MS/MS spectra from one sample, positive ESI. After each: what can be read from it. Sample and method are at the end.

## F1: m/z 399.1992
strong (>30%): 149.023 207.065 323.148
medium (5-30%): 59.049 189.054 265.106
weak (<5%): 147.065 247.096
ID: Likely formula C20H30O8 ([M+H]+, ion C20H31O8+). RT 706 s.
Possible structures for C20H30O8 [M+H]+ (probability): 20% bis[2-(2-hydroxypropoxy)propyl] benzene-1,4-dicarboxylate, CC(O)COC(C)COC(=O)c1ccc(C(=O)OCC(C)OCC(C)O)cc1; 8% CC(O)COCC(C)OC(=O)c1ccc(C(=O)OC(C)COCC(C)O)cc1; 6% bis[3-(3-hydroxypropoxy)propyl] benzene-1,4-dicarboxylate, O=C(OCCCOCCCO)c1ccc(C(=O)OCCCOCCCO)cc1; 5% bis[3-(3-hydroxypropoxy)propyl] benzene-1,3-dicarboxylate, O=C(OCCCOCCCO)c1cccc(C(=O)OCCCOCCCO)c1; 61% none of these
Annotated peaks: 59.049 C3H7O+; 149.023 C8H5O3+; 189.054 C11H9O3+; 207.065 C11H11O4+; 265.106 C14H17O5+; 323.148 C17H23O6+

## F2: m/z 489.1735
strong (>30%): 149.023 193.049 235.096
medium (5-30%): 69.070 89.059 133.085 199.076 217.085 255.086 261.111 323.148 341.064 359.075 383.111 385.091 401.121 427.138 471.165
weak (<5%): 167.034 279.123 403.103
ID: Ion formula C25H29O10+; adduct and structure open. RT 857 s.
Annotated peaks: 69.070 C5H9+; 89.059 C4H9O2+; 133.085 C6H13O3+; 149.023 C8H5O3+; 193.049 C10H9O4+; 199.076 C13H11O2+; 217.085 C13H13O3+; 235.096 C13H15O4+; 255.086 C12H15O6+; 261.111 C15H17O4+; 323.148 C17H23O6+; 341.064 C18H13O7+; 359.075 C18H15O8+; 383.111 C21H19O7+; 385.091 C20H17O8+; 401.121 C21H21O8+; 427.138 C23H23O8+; 471.165 C25H27O9+

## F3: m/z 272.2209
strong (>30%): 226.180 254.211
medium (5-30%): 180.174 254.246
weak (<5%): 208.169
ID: Likely formula C15H29NO3 ([M+H]+, ion C15H30NO3+). RT 776 s.
Possible structures for C15H29NO3 [M+H]+ (probability): 9% CN(C)C(=O)CCCCCCCCCCCC(=O)O (in silico); 3% CCC(C)CNC(=O)CCCCCCCCC(=O)O (in silico); 88% none of these
Annotated peaks: 180.174 C12H22N+; 208.169 C13H22NO+; 226.180 C13H24NO2+; 254.211 C15H28NO2+

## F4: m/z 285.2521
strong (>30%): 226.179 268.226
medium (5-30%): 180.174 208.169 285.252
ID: Ion formula C16H33N2O2+; adduct and structure open. RT 709 s.
Annotated peaks: 180.174 C12H22N+; 208.169 C13H22NO+; 226.179 C13H24NO2+; 268.226 C16H30NO2+; 285.252 precursor

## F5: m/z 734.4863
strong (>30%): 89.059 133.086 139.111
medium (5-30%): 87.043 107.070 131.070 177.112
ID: Likely formula C34H68O15 ([M+NH4]+, ion C34H72NO15+). Likely class: Fatty Acyls. RT 834 s.
Annotated peaks: 87.043 C4H7O2+; 89.059 C4H9O2+; 107.070 C4H11O3+; 131.070 C6H11O3+; 133.086 C6H13O3+; 139.111 C9H15O+; 177.112 C8H17O4+

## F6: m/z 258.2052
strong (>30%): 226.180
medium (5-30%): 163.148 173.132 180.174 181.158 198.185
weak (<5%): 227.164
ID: Likely formula C14H27NO3 ([M+H]+, ion C14H28NO3+). Likely class: Fatty Acyls. RT 846 s.
Possible structures for C14H27NO3 [M+H]+ (probability): 9% COC(=O)CCCCCCCCCCCC(N)=O (in silico); 3% 14-amino-14-oxotetradecanoic acid, NC(=O)CCCCCCCCCCCCC(=O)O (in silico); 88% none of these
Annotated peaks: 163.148 C12H19+; 173.132 C13H17+; 180.174 C12H22N+; 181.158 C12H21O+; 198.185 C12H24NO+; 226.180 C13H24NO2+

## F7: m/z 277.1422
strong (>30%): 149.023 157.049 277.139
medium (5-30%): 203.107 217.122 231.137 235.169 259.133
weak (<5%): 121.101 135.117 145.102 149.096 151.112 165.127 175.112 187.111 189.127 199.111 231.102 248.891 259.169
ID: Ion formula C16H21O4+; adduct and structure open. RT 859 s.
Annotated peaks: 145.102 C11H13+; 149.023 C8H5O3+; 149.096 C10H13O+; 157.049 C7H9O4+; 199.111 C14H15O+; 217.122 C14H17O2+; 231.102 C14H15O3+; 231.137 C15H19O2+; 259.133 C16H19O3+; 277.139 precursor

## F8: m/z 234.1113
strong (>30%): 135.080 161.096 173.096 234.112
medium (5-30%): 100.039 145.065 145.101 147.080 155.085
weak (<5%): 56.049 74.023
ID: Level 3: related to the [M+H]+ ion of Metaxalone, Cc1cc(C)cc(OCC2CNC(=O)O2)c1, with +C (+12.0000 Da). That gives C13H15NO3 ([M+H]+). Treat the relationship as a lead only. RT 741 s.
Annotated peaks: 56.049 C3H6N+; 74.023 C2H4NO2+; 100.039 C4H6NO2+; 135.080 C9H11O+; 145.065 C10H9O+; 145.101 C11H13+; 147.080 C10H11O+; 155.085 C12H11+; 161.096 C11H13O+; 173.096 C12H13O+; 234.112 precursor

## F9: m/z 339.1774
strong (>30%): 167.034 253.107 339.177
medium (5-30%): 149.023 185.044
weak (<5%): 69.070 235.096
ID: Likely formula C18H26O6 ([M+H]+, ion C18H27O6+). Likely class: Benzene and substituted derivatives. RT 798 s.
Possible structures for C18H26O6 [M+H]+ (probability): 29% bis(3-hydroxy-2,2-dimethylpropyl) benzene-1,4-dicarboxylate, CC(C)(CO)COC(=O)c1ccc(C(=O)OCC(C)(C)CO)cc1; 19% bis(5-hydroxypentyl) benzene-1,4-dicarboxylate, O=C(OCCCCCO)c1ccc(C(=O)OCCCCCO)cc1; 52% none of these
Annotated peaks: 69.070 C5H9+; 149.023 C8H5O3+; 167.034 C8H7O4+; 185.044 C8H9O5+; 235.096 C13H15O4+; 253.107 C13H17O5+; 339.177 precursor

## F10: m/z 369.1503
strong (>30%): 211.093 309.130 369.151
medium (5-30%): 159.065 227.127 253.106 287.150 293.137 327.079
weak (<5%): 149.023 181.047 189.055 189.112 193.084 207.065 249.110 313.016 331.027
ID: Likely formula C16H26O8 ([M+Na]+, ion C16H26NaO8+). RT 726 s.
Annotated peaks: 159.065 C7H11O4+; 181.047 C7H10NaO4+; 189.112 C9H17O4+; 211.093 C9H16NaO4+; 227.127 C12H19O4+; 249.110 C12H18NaO4+; 253.106 C13H17O5+; 293.137 C16H21O5+; 309.130 C14H22NaO6+; 369.151 precursor

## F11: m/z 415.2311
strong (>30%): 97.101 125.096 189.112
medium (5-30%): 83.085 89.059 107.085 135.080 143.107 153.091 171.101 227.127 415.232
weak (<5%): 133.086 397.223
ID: Ion formula C21H35O8+; adduct and structure open. RT 753 s.
Annotated peaks: 83.085 C6H11+; 89.059 C4H9O2+; 97.101 C7H13+; 107.085 C8H11+; 125.096 C8H13O+; 133.086 C6H13O3+; 135.080 C9H11O+; 143.107 C8H15O2+; 153.091 C9H13O2+; 171.101 C9H15O3+; 189.112 C9H17O4+; 227.127 C12H19O4+; 415.232 precursor

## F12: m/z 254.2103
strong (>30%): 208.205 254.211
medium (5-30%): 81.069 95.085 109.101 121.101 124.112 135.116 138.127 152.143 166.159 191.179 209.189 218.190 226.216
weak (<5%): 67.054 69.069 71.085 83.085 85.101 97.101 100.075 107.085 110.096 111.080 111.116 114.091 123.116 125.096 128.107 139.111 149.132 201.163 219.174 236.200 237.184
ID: Ion formula C15H28NO2+; adduct and structure open. RT 828 s.
Annotated peaks: 67.054 C5H7+; 69.069 C5H9+; 71.085 C5H11+; 81.069 C6H9+; 83.085 C6H11+; 85.101 C6H13+; 95.085 C7H11+; 97.101 C7H13+; 100.075 C5H10NO+; 107.085 C8H11+; 109.101 C8H13+; 110.096 C7H12N+; 111.080 C7H11O+; 111.116 C8H15+; 114.091 C6H12NO+; 121.101 C9H13+; 123.116 C9H15+; 124.112 C8H14N+; 125.096 C8H13O+; 128.107 C7H14NO+; 135.116 C10H15+; 138.127 C9H16N+; 139.111 C9H15O+; 149.132 C11H17+; 152.143 C10H18N+; 166.159 C11H20N+; 191.179 C14H23+; 201.163 C15H21+; 208.205 C14H26N+; 209.189 C14H25O+; 218.190 C15H24N+; 219.174 C15H23O+; 226.216 C14H28NO+; 236.200 C15H26NO+; 237.184 C15H25O2+; 254.211 precursor

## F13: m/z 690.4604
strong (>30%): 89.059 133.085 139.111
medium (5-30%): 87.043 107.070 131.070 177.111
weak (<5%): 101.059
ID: Likely formula C32H64O14 ([M+NH4]+, ion C32H68NO14+). RT 826 s.
Annotated peaks: 87.043 C4H7O2+; 89.059 C4H9O2+; 107.070 C4H11O3+; 131.070 C6H11O3+; 133.085 C6H13O3+; 139.111 C9H15O+; 177.111 C8H17O4+

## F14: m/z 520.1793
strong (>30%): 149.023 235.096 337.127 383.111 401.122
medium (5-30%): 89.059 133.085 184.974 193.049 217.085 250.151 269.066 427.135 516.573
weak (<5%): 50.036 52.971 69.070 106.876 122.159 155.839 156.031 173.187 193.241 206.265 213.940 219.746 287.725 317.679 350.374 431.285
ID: Likely formula C25H26O11 ([M+NH4]+, ion C25H30NO11+). RT 866 s.
Annotated peaks: 69.070 C5H9+; 89.059 C4H9O2+; 133.085 C6H13O3+; 149.023 C8H5O3+; 193.049 C10H9O4+; 217.085 C13H13O3+; 235.096 C13H15O4+; 269.066 C12H13O7+; 337.127 C17H21O7+; 383.111 C21H19O7+; 401.122 C21H21O8+

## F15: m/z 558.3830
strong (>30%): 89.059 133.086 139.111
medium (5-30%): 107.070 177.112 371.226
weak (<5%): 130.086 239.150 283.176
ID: Likely formula C26H52O11 ([M+NH4]+, ion C26H56NO11+). RT 800 s.
Possible structures for C26H52O11 [M+NH4]+ (probability): 14% COC(=O)CCCCCCCCOCCOCCOCCOCCOCCOCCOCCOCCO (in silico); 86% none of these
Annotated peaks: 89.059 C4H9O2+; 107.070 C4H11O3+; 133.086 C6H13O3+; 139.111 C9H15O+; 177.112 C8H17O4+; 371.226 C16H35O9+

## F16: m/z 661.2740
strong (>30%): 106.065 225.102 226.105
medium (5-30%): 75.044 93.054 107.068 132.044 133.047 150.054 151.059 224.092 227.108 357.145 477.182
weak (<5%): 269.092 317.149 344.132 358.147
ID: Formula C32H39F3N6O4S ([M+H]+), rings plus double bonds: 15. No structure assigned. RT 715 s.
Annotated peaks: 75.044 C3H7O2+; 93.054 C3H9O3+; 106.065 C7H8N+; 132.044 C8H6NO+; 150.054 C8H8NO2+; 224.092 C12H10N5+

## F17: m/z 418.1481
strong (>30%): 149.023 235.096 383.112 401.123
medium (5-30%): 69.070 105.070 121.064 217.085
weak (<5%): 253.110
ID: Likely formula C21H20O8 ([M+NH4]+, ion C21H24NO8+). RT 842 s.
Possible structures for C21H20O8 [M+NH4]+ (probability): 17% CC(C)(COC(=O)c1ccc(C(=O)O)cc1)COC(=O)c1ccc(C(=O)O)cc1; 7% CC(C)(COC(=O)c1ccccc1C(=O)O)COC(=O)c1ccccc1C(=O)O; 7% CC(C)(COC(=O)c1cccc(C(=O)O)c1)COC(=O)c1cccc(C(=O)O)c1; 4% 4-[5-(4-carboxybenzoyl)oxypentoxycarbonyl]benzoic acid, O=C(O)c1ccc(C(=O)OCCCCCOC(=O)c2ccc(C(=O)O)cc2)cc1; 65% none of these
Annotated peaks: 69.070 C5H9+; 105.070 C8H9+; 121.064 C8H9O+; 149.023 C8H5O3+; 217.085 C13H13O3+; 235.096 C13H15O4+; 383.112 C21H19O7+; 401.123 C21H21O8+

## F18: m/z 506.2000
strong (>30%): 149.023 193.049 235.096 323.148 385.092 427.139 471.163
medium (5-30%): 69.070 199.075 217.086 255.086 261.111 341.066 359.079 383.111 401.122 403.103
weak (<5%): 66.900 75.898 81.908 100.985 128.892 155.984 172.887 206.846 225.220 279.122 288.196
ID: Likely formula C25H28O10 ([M+NH4]+, ion C25H32NO10+). RT 856 s.
Annotated peaks: 69.070 C5H9+; 149.023 C8H5O3+; 193.049 C10H9O4+; 199.075 C13H11O2+; 217.086 C13H13O3+; 235.096 C13H15O4+; 255.086 C12H15O6+; 261.111 C15H17O4+; 279.122 C15H19O5+; 323.148 C17H23O6+; 401.122 C21H21O8+; 427.139 C23H23O8+; 471.163 C25H27O9+

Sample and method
MS platform: LTQ Orbitrap Elite
Run type: blank
Title: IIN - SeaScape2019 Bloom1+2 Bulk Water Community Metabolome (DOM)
Keywords: Exometabolome, DOM, non-targeted Metabolomics, Ocean Community Metabolome
Repository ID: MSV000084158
